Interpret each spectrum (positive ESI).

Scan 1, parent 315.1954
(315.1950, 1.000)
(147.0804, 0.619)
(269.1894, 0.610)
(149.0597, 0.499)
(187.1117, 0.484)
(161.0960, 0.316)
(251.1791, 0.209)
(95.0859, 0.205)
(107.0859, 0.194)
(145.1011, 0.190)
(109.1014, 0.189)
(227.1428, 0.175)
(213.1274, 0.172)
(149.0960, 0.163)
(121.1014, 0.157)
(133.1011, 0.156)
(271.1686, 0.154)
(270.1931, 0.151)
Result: Composition C20H27O3+; not identified further. Retention time: 8.0 min.
Chance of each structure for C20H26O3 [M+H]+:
  12-Oxograndiflorenic acid, C=C1CC23CCC4C(C)(C(=O)O)CCCC4(C)C2=CC(=O)C1C3 (0.06)
  CC(C)c1ccc2c(c1)C(=O)CC1C(C)(C(=O)O)CCCC21C (0.06)
  other (0.88)
Peak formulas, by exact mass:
  315.1950 = C20H27O3+ (precursor)
  251.1791 = C19H23+
  227.1428 = C16H19O+
  213.1274 = C15H17O+
  187.1117 = C13H15O+
  161.0960 = C11H13O+
  149.0597 = C9H9O2+
  109.1014 = C8H13+
  107.0859 = C8H11+
  95.0859 = C7H11+

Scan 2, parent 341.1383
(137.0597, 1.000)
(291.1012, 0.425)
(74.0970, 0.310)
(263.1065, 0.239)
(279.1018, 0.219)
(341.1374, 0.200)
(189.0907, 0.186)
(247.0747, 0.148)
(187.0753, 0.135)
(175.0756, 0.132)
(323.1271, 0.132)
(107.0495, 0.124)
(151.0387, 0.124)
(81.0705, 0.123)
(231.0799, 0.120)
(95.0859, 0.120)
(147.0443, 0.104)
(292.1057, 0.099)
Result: Composition C20H21O5+; not identified further. Retention time: 8.1 min.
Chance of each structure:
  pinoresinol, COc1cc(C2OCC3C(c4ccc(O)c(OC)c4)OCC23)ccc1O as [M+H-H2O]+ (0.23)
  COc1cc(C2OCC3C(c4ccc5c(c4)CO5)OCC23)ccc1O as [M+H]+ (0.03)
  other (0.74)
Peak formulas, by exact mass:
  341.1374 = C20H21O5+ (precursor)
  279.1018 = C18H15O3+
  263.1065 = C18H15O2+
  189.0907 = C12H13O2+
  187.0753 = C12H11O2+
  175.0756 = C11H11O2+
  151.0387 = C8H7O3+
  147.0443 = C9H7O2+
  137.0597 = C8H9O2+
  107.0495 = C7H7O+
  95.0859 = C7H11+
  81.0705 = C6H9+

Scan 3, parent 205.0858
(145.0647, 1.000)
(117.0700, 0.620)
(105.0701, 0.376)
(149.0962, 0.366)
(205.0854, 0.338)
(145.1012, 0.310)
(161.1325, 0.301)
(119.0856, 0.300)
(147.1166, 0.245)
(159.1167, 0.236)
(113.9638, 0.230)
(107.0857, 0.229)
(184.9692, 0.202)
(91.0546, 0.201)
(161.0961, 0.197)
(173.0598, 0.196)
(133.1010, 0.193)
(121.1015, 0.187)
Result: Composition C12H13O3+; not identified further. Retention time: 7.9 min.
Peak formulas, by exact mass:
  205.0854 = C12H13O3+ (precursor)
  173.0598 = C11H9O2+
  161.0961 = C11H13O+
  145.0647 = C10H9O+
  119.0856 = C9H11+
  117.0700 = C9H9+
  107.0857 = C8H11+
  105.0701 = C8H9+
  91.0546 = C7H7+

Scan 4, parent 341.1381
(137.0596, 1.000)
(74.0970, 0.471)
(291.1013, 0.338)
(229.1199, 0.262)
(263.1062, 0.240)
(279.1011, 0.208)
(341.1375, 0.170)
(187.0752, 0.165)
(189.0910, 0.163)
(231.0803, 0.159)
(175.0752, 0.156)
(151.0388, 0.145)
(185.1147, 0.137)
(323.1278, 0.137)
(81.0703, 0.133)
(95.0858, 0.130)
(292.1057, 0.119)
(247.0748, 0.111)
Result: Composition C20H21O5+; not identified further. Retention time: 8.0 min.
Chance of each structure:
  pinoresinol, COc1cc(C2OCC3C(c4ccc(O)c(OC)c4)OCC23)ccc1O as [M+H-H2O]+ (0.23)
  COc1cc(C2OCC3C(c4ccc5c(c4)CO5)OCC23)ccc1O as [M+H]+ (0.03)
  other (0.74)
Peak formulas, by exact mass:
  341.1375 = C20H21O5+ (precursor)
  323.1278 = C20H19O4+
  291.1013 = C19H15O3+
  231.0803 = C17H11O+
  189.0910 = C12H13O2+
  187.0752 = C12H11O2+
  175.0752 = C11H11O2+
  151.0388 = C8H7O3+
  137.0596 = C8H9O2+
  95.0858 = C7H11+
  81.0703 = C6H9+

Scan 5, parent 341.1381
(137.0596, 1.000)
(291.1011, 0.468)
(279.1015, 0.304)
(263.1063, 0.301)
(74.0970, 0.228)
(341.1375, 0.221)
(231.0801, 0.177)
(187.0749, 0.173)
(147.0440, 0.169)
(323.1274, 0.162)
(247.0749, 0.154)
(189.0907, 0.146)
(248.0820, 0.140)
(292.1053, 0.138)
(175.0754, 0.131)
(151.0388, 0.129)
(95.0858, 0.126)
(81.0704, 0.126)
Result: Composition C20H21O5+; not identified further. Retention time: 7.9 min.
Peak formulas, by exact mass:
  341.1375 = C20H21O5+ (precursor)
  279.1015 = C18H15O3+
  263.1063 = C18H15O2+
  231.0801 = C17H11O+
  189.0907 = C12H13O2+
  187.0749 = C12H11O2+
  175.0754 = C11H11O2+
  151.0388 = C8H7O3+
  147.0440 = C9H7O2+
  137.0596 = C8H9O2+
  95.0858 = C7H11+
  81.0704 = C6H9+

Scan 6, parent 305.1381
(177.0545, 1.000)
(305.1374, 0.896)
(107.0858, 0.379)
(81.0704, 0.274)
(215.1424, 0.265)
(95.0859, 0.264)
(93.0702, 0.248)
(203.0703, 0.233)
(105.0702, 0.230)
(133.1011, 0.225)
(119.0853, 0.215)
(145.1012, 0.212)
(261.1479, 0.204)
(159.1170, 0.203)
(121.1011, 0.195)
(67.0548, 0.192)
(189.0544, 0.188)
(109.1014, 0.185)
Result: Composition C17H21O5+; not identified further. Retention time: 7.9 min.
Peak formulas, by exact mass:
  305.1374 = C17H21O5+ (precursor)
  203.0703 = C12H11O3+
  189.0544 = C11H9O3+
  177.0545 = C10H9O3+
  119.0853 = C9H11+
  109.1014 = C8H13+
  107.0858 = C8H11+
  105.0702 = C8H9+
  95.0859 = C7H11+
  93.0702 = C7H9+
  81.0704 = C6H9+
  67.0548 = C5H7+

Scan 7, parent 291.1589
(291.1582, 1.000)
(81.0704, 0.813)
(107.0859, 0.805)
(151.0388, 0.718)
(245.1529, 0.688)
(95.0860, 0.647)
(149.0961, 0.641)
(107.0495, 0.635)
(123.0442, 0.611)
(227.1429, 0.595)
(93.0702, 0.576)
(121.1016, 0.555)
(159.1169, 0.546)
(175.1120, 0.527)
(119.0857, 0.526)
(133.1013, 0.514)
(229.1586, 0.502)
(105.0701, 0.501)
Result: Composition C17H23O4+; not identified further. Retention time: 8.1 min.
Peak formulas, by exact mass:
  291.1582 = C17H23O4+ (precursor)
  229.1586 = C16H21O+
  227.1429 = C16H19O+
  175.1120 = C12H15O+
  151.0388 = C8H7O3+
  123.0442 = C7H7O2+
  119.0857 = C9H11+
  107.0859 = C8H11+
  107.0495 = C7H7O+
  105.0701 = C8H9+
  95.0860 = C7H11+
  93.0702 = C7H9+
  81.0704 = C6H9+

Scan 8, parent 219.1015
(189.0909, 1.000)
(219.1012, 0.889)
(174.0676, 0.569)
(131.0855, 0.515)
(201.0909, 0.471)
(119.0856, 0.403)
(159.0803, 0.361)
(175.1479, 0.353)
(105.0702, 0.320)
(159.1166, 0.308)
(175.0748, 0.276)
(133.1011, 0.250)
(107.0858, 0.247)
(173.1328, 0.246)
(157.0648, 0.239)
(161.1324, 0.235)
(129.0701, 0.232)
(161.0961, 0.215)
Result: Composition C13H15O3+; not identified further. Retention time: 8.1 min.
Peak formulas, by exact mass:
  219.1012 = C13H15O3+ (precursor)
  201.0909 = C13H13O2+
  189.0909 = C12H13O2+
  175.0748 = C11H11O2+
  174.0676 = C11H10O2+•
  161.0961 = C11H13O+
  159.0803 = C11H11O+
  157.0648 = C11H9O+
  129.0701 = C10H9+
  119.0856 = C9H11+
  107.0858 = C8H11+
  105.0702 = C8H9+

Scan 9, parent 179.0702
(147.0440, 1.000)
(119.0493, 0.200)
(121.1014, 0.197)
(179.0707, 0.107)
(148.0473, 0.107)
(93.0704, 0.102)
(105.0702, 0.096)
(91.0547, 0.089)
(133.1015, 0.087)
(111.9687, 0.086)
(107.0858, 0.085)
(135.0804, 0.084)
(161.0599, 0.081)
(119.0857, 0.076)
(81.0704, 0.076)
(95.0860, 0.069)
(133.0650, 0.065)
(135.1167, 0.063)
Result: Composition C10H11O3+; not identified further. Retention time: 7.9 min.
Peak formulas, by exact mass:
  179.0707 = C10H11O3+ (precursor)
  161.0599 = C10H9O2+
  147.0440 = C9H7O2+
  133.0650 = C9H9O+
  119.0493 = C8H7O+
  107.0858 = C8H11+
  105.0702 = C8H9+
  95.0860 = C7H11+
  93.0704 = C7H9+
  91.0547 = C7H7+
  81.0704 = C6H9+

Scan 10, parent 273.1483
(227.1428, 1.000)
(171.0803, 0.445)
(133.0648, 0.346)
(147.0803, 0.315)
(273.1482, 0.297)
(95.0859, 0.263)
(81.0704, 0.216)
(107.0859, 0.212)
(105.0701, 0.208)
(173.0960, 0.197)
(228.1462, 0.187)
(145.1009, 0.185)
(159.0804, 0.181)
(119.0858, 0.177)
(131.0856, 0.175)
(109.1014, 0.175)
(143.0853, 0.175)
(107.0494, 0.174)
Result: Composition C17H21O3+; not identified further. Retention time: 7.9 min.
Peak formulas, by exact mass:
  273.1482 = C17H21O3+ (precursor)
  227.1428 = C16H19O+
  173.0960 = C12H13O+
  171.0803 = C12H11O+
  159.0804 = C11H11O+
  143.0853 = C11H11+
  133.0648 = C9H9O+
  119.0858 = C9H11+
  109.1014 = C8H13+
  107.0859 = C8H11+
  107.0494 = C7H7O+
  105.0701 = C8H9+
  95.0859 = C7H11+
  81.0704 = C6H9+

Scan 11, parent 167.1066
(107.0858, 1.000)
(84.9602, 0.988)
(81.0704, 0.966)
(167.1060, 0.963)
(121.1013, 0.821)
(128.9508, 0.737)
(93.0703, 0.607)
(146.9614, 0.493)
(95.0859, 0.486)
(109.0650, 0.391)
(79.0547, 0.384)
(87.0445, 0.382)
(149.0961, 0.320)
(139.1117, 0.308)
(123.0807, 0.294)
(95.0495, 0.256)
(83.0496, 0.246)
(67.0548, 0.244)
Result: Likely formula C10H14O2 ([M+H]+, ion C10H15O2+). Retention time: 7.8 min.
Peak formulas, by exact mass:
  167.1060 = C10H15O2+ (precursor)
  139.1117 = C9H15O+
  109.0650 = C7H9O+
  107.0858 = C8H11+
  95.0859 = C7H11+
  95.0495 = C6H7O+
  93.0703 = C7H9+
  87.0445 = C4H7O2+
  83.0496 = C5H7O+
  81.0704 = C6H9+
  79.0547 = C6H7+
  67.0548 = C5H7+

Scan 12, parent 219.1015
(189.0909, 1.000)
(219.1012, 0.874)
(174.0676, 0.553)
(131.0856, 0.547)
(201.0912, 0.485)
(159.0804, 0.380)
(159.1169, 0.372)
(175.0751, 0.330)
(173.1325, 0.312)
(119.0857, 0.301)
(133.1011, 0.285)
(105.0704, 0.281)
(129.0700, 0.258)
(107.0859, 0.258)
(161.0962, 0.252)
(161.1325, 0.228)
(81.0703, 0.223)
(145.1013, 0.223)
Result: Composition C13H15O3+; not identified further. Retention time: 8.0 min.
Peak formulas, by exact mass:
  219.1012 = C13H15O3+ (precursor)
  201.0912 = C13H13O2+
  189.0909 = C12H13O2+
  175.0751 = C11H11O2+
  174.0676 = C11H10O2+•
  161.0962 = C11H13O+
  159.0804 = C11H11O+
  129.0700 = C10H9+
  119.0857 = C9H11+
  107.0859 = C8H11+
  105.0704 = C8H9+
  81.0703 = C6H9+

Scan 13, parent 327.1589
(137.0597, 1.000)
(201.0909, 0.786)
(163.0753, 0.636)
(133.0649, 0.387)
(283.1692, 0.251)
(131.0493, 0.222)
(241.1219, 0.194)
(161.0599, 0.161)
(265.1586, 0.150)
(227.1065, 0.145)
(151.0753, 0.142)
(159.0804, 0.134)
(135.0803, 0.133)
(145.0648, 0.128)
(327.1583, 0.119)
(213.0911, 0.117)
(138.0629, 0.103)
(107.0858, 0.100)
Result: Composition C20H23O4+; not identified further. Retention time: 8.0 min.
Peak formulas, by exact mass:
  327.1583 = C20H23O4+ (precursor)
  283.1692 = C19H23O2+
  265.1586 = C19H21O+
  241.1219 = C16H17O2+
  227.1065 = C15H15O2+
  213.0911 = C14H13O2+
  201.0909 = C13H13O2+
  163.0753 = C10H11O2+
  161.0599 = C10H9O2+
  159.0804 = C11H11O+
  151.0753 = C9H11O2+
  145.0648 = C10H9O+
  137.0597 = C8H9O2+
  133.0649 = C9H9O+
  131.0493 = C9H7O+
  107.0858 = C8H11+

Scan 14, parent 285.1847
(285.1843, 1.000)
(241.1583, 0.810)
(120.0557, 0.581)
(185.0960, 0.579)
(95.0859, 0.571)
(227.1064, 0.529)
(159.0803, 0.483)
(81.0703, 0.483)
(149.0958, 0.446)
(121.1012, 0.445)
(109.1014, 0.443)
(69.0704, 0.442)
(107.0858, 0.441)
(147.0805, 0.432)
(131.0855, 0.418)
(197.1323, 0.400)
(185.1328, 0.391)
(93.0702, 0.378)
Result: Composition C19H25O2+; not identified further. Retention time: 7.9 min.
Peak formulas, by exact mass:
  285.1843 = C19H25O2+ (precursor)
  241.1583 = C17H21O+
  227.1064 = C15H15O2+
  197.1323 = C15H17+
  185.1328 = C14H17+
  185.0960 = C13H13O+
  159.0803 = C11H11O+
  109.1014 = C8H13+
  107.0858 = C8H11+
  95.0859 = C7H11+
  93.0702 = C7H9+
  81.0703 = C6H9+
  69.0704 = C5H9+

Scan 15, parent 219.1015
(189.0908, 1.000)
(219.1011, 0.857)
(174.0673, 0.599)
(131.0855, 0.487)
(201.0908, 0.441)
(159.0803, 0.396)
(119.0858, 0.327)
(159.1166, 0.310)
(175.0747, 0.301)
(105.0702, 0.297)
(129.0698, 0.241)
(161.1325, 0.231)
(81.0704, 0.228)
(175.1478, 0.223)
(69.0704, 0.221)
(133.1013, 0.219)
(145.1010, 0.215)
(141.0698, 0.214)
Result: Composition C13H15O3+; not identified further. Retention time: 7.9 min.
Chance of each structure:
  COc1cc(C2OCC3COCC32)ccc1O as [M+H-H2O]+ (0.15)
  COc1ccc(C2OCC3COCC32)cc1O as [M+H-H2O]+ (0.10)
  CC(=O)c1ccc2c(c1)C(O)C(C(C)(C)O)O2 as [M+H-H2O]+ (0.07)
  6-(4-hydroxy-3-methoxyphenyl)hexa-3,5-dien-2-one, COc1cc(C=CC=CC(C)=O)ccc1O as [M+H]+ (0.04)
  COc1cc(C23COCC2COC3)ccc1O as [M+H-H2O]+ (0.04)
  other (0.60)
Peak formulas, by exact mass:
  219.1011 = C13H15O3+ (precursor)
  201.0908 = C13H13O2+
  189.0908 = C12H13O2+
  174.0673 = C11H10O2+•
  159.0803 = C11H11O+
  141.0698 = C11H9+
  129.0698 = C10H9+
  119.0858 = C9H11+
  105.0702 = C8H9+
  81.0704 = C6H9+
  69.0704 = C5H9+

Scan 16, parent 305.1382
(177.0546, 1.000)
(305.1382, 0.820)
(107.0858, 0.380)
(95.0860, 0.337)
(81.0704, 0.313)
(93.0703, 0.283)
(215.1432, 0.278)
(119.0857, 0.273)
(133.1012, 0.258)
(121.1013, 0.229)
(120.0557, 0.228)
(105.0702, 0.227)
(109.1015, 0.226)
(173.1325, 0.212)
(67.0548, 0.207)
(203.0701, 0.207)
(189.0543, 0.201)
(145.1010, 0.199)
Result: Composition C17H21O5+; not identified further. Retention time: 8.0 min.
Peak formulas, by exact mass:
  305.1382 = C17H21O5+ (precursor)
  215.1432 = C15H19O+
  203.0701 = C12H11O3+
  189.0543 = C11H9O3+
  177.0546 = C10H9O3+
  173.1325 = C13H17+
  119.0857 = C9H11+
  109.1015 = C8H13+
  107.0858 = C8H11+
  105.0702 = C8H9+
  95.0860 = C7H11+
  93.0703 = C7H9+
  81.0704 = C6H9+
  67.0548 = C5H7+

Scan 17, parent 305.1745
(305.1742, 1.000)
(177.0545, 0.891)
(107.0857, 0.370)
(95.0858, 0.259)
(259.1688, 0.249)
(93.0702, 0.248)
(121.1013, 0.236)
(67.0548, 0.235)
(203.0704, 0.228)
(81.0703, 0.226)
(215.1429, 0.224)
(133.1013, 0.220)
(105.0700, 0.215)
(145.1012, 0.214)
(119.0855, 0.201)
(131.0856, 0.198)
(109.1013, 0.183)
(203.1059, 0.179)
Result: Composition C18H25O4+; not identified further. Retention time: 8.0 min.
Peak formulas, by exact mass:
  305.1742 = C18H25O4+ (precursor)
  215.1429 = C15H19O+
  203.0704 = C12H11O3+
  177.0545 = C10H9O3+
  119.0855 = C9H11+
  109.1013 = C8H13+
  107.0857 = C8H11+
  105.0700 = C8H9+
  95.0858 = C7H11+
  93.0702 = C7H9+
  81.0703 = C6H9+
  67.0548 = C5H7+

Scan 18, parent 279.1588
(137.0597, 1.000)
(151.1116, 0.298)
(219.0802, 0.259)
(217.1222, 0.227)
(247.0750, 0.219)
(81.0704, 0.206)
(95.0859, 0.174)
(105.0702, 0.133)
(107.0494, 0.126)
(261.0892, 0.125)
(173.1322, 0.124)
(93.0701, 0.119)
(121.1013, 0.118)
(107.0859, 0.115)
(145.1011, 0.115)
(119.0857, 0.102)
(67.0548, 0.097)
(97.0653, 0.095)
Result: Likely formula C16H22O4 ([M+H]+, ion C16H23O4+). Retention time: 7.9 min.
Peak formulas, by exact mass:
  217.1222 = C14H17O2+
  173.1322 = C13H17+
  151.1116 = C10H15O+
  137.0597 = C8H9O2+
  119.0857 = C9H11+
  107.0859 = C8H11+
  107.0494 = C7H7O+
  105.0702 = C8H9+
  97.0653 = C6H9O+
  95.0859 = C7H11+
  93.0701 = C7H9+
  81.0704 = C6H9+
  67.0548 = C5H7+

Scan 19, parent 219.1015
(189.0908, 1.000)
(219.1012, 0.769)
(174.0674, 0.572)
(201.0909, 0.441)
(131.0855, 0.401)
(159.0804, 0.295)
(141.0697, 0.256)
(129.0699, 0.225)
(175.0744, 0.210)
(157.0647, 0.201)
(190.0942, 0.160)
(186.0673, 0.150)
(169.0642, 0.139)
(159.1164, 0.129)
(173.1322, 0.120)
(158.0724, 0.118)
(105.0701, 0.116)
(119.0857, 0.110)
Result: Composition C13H15O3+; not identified further. Retention time: 7.8 min.
Peak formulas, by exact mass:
  219.1012 = C13H15O3+ (precursor)
  201.0909 = C13H13O2+
  189.0908 = C12H13O2+
  186.0673 = C12H10O2+•
  174.0674 = C11H10O2+•
  159.0804 = C11H11O+
  158.0724 = C11H10O+•
  157.0647 = C11H9O+
  141.0697 = C11H9+
  129.0699 = C10H9+
  119.0857 = C9H11+
  105.0701 = C8H9+

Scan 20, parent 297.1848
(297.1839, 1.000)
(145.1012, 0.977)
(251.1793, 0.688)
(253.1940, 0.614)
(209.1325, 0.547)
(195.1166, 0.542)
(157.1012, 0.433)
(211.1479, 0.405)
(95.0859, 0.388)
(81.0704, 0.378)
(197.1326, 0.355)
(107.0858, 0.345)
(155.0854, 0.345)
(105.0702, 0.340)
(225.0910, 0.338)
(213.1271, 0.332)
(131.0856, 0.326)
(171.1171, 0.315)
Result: Composition C20H25O2+; not identified further. Retention time: 8.1 min.
Peak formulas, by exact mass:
  297.1839 = C20H25O2+ (precursor)
  251.1793 = C19H23+
  225.0910 = C15H13O2+
  213.1271 = C15H17O+
  211.1479 = C16H19+
  209.1325 = C16H17+
  197.1326 = C15H17+
  195.1166 = C15H15+
  171.1171 = C13H15+
  157.1012 = C12H13+
  155.0854 = C12H11+
  107.0858 = C8H11+
  105.0702 = C8H9+
  95.0859 = C7H11+
  81.0704 = C6H9+

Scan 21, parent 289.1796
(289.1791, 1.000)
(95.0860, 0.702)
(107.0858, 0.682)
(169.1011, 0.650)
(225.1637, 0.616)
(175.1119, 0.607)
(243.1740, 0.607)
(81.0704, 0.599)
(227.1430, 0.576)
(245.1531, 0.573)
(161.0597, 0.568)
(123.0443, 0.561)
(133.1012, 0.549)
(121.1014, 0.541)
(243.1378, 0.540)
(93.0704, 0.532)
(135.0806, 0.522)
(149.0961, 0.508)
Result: Likely formula C18H24O3 ([M+H]+, ion C18H25O3+). Retention time: 8.0 min.
Peak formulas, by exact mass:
  289.1791 = C18H25O3+ (precursor)
  243.1740 = C17H23O+
  243.1378 = C16H19O2+
  227.1430 = C16H19O+
  225.1637 = C17H21+
  175.1119 = C12H15O+
  169.1011 = C13H13+
  161.0597 = C10H9O2+
  123.0443 = C7H7O2+
  107.0858 = C8H11+
  95.0860 = C7H11+
  93.0704 = C7H9+
  81.0704 = C6H9+

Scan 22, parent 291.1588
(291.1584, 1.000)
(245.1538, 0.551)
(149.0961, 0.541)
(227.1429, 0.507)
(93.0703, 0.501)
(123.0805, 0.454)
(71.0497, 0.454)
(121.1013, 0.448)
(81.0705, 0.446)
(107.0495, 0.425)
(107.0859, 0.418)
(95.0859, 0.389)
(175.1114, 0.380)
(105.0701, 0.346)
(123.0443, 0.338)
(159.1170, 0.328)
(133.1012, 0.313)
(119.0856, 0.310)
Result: Composition C17H23O4+; not identified further. Retention time: 7.8 min.
Peak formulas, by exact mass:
  291.1584 = C17H23O4+ (precursor)
  245.1538 = C16H21O2+
  227.1429 = C16H19O+
  175.1114 = C12H15O+
  123.0443 = C7H7O2+
  119.0856 = C9H11+
  107.0859 = C8H11+
  107.0495 = C7H7O+
  105.0701 = C8H9+
  95.0859 = C7H11+
  93.0703 = C7H9+
  81.0705 = C6H9+
  71.0497 = C4H7O+

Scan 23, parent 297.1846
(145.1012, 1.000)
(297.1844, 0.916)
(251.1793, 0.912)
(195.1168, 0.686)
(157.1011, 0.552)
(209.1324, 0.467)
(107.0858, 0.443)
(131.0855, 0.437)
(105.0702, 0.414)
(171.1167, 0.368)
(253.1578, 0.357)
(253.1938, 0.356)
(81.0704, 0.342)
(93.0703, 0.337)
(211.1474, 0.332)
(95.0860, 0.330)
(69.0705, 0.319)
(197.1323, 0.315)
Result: Composition C20H25O2+; not identified further. Retention time: 7.8 min.
Peak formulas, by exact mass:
  297.1844 = C20H25O2+ (precursor)
  251.1793 = C19H23+
  209.1324 = C16H17+
  197.1323 = C15H17+
  195.1168 = C15H15+
  171.1167 = C13H15+
  157.1011 = C12H13+
  107.0858 = C8H11+
  105.0702 = C8H9+
  95.0860 = C7H11+
  93.0703 = C7H9+
  81.0704 = C6H9+
  69.0705 = C5H9+

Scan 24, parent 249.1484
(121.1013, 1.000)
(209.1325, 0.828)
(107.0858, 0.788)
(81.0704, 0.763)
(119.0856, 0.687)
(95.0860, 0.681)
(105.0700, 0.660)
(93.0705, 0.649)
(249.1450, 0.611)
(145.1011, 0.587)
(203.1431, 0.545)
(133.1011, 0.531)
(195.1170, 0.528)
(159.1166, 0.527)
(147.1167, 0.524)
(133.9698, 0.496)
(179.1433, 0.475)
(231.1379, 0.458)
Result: Composition C15H21O3+; not identified further. Retention time: 8.1 min.
Peak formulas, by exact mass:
  231.1379 = C15H19O2+
  203.1431 = C14H19O+
  195.1170 = C15H15+
  179.1433 = C12H19O+
  147.1167 = C11H15+
  119.0856 = C9H11+
  107.0858 = C8H11+
  105.0700 = C8H9+
  95.0860 = C7H11+
  93.0705 = C7H9+
  81.0704 = C6H9+

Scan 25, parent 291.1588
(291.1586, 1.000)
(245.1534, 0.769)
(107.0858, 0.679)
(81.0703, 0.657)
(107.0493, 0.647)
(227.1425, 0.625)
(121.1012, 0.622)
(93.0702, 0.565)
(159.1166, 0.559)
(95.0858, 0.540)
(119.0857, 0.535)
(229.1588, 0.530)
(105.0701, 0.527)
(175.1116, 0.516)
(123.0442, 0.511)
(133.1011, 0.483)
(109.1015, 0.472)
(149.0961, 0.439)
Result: Composition C17H23O4+; not identified further. Retention time: 7.9 min.
Peak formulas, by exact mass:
  291.1586 = C17H23O4+ (precursor)
  245.1534 = C16H21O2+
  229.1588 = C16H21O+
  175.1116 = C12H15O+
  123.0442 = C7H7O2+
  119.0857 = C9H11+
  109.1015 = C8H13+
  107.0858 = C8H11+
  107.0493 = C7H7O+
  105.0701 = C8H9+
  95.0858 = C7H11+
  93.0702 = C7H9+
  81.0703 = C6H9+

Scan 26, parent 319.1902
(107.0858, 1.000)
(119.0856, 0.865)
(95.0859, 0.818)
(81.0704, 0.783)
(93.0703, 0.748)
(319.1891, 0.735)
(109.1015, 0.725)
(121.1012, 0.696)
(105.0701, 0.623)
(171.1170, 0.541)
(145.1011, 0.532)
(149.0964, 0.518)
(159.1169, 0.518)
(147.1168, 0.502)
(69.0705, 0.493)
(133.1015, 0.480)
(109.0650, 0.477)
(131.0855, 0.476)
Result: Level 3: related to the [M+H]+ ion of 7-ethenyl-1,4a,7-trimethyl-6-oxo-2,3,4,8,8a,9,10,10a-octahydrophenanthrene-1-carboxylic acid, C=CC1(C)CC2CCC3C(C)(C(=O)O)CCCC3(C)C2=CC1=O, with +O -CH2 (+1.9793 Da). (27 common, 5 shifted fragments) That gives C19H26O4 ([M+H]+). The link is tentative. Retention time: 7.8 min.
Peak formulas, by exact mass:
  319.1891 = C19H27O4+ (precursor)
  171.1170 = C13H15+
  147.1168 = C11H15+
  119.0856 = C9H11+
  109.1015 = C8H13+
  109.0650 = C7H9O+
  107.0858 = C8H11+
  105.0701 = C8H9+
  95.0859 = C7H11+
  93.0703 = C7H9+
  81.0704 = C6H9+
  69.0705 = C5H9+

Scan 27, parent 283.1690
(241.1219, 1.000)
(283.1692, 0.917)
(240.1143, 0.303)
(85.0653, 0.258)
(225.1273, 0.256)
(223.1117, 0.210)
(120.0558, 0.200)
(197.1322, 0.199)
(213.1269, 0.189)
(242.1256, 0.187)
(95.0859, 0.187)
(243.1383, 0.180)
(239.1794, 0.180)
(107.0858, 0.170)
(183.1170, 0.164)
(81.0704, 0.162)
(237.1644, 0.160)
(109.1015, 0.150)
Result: Composition C19H23O2+; not identified further. Retention time: 8.0 min.
Chance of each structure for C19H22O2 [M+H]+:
  12-hydroxy-1-oxo-20-norabieta-5(10),6,8,11,13-pentaene, CC(C)c1cc2ccc3c(c2cc1O)C(=O)CCC3(C)C (0.07)
  CC1=C2C=Cc3c(ccc(C(C)C)c3O)C2(C)CCC1=O (in silico) (0.05)
  other (0.88)
Peak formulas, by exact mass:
  283.1692 = C19H23O2+ (precursor)
  243.1383 = C16H19O2+
  241.1219 = C16H17O2+
  240.1143 = C16H16O2+•
  239.1794 = C18H23+
  237.1644 = C18H21+
  225.1273 = C16H17O+
  223.1117 = C16H15O+
  197.1322 = C15H17+
  183.1170 = C14H15+
  109.1015 = C8H13+
  107.0858 = C8H11+
  95.0859 = C7H11+
  85.0653 = C5H9O+
  81.0704 = C6H9+

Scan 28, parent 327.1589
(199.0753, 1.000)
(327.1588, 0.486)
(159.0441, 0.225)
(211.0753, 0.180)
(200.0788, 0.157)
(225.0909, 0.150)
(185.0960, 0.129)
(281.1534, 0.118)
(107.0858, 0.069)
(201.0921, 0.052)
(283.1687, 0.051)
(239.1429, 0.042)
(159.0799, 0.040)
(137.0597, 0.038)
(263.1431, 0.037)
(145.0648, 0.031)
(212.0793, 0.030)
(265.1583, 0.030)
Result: Composition C20H23O4+; not identified further. Retention time: 8.1 min.
Peak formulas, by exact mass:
  327.1588 = C20H23O4+ (precursor)
  281.1534 = C19H21O2+
  239.1429 = C17H19O+
  225.0909 = C15H13O2+
  211.0753 = C14H11O2+
  201.0921 = C13H13O2+
  199.0753 = C13H11O2+
  185.0960 = C13H13O+
  159.0799 = C11H11O+
  159.0441 = C10H7O2+
  107.0858 = C8H11+

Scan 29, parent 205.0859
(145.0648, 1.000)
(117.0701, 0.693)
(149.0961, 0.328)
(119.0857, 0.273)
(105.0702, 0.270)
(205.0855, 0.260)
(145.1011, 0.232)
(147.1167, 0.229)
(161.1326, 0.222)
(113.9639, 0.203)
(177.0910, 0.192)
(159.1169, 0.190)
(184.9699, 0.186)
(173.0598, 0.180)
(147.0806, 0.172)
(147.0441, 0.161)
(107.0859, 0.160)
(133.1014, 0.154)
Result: Composition C12H13O3+; not identified further. Retention time: 8.0 min.
Peak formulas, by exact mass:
  205.0855 = C12H13O3+ (precursor)
  177.0910 = C11H13O2+
  173.0598 = C11H9O2+
  147.0441 = C9H7O2+
  145.0648 = C10H9O+
  119.0857 = C9H11+
  117.0701 = C9H9+
  107.0859 = C8H11+
  105.0702 = C8H9+

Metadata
Source given for the study: environmental samples
MS platform: Q Exactive HF
Preparation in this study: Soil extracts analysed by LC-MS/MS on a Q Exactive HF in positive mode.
Method: positive mode LC-MS/MS, Q Exactive HF
Material: forest soil
Setting: forest
Title: Tuebingen Forest Soil Meta-Metabolome
MassIVE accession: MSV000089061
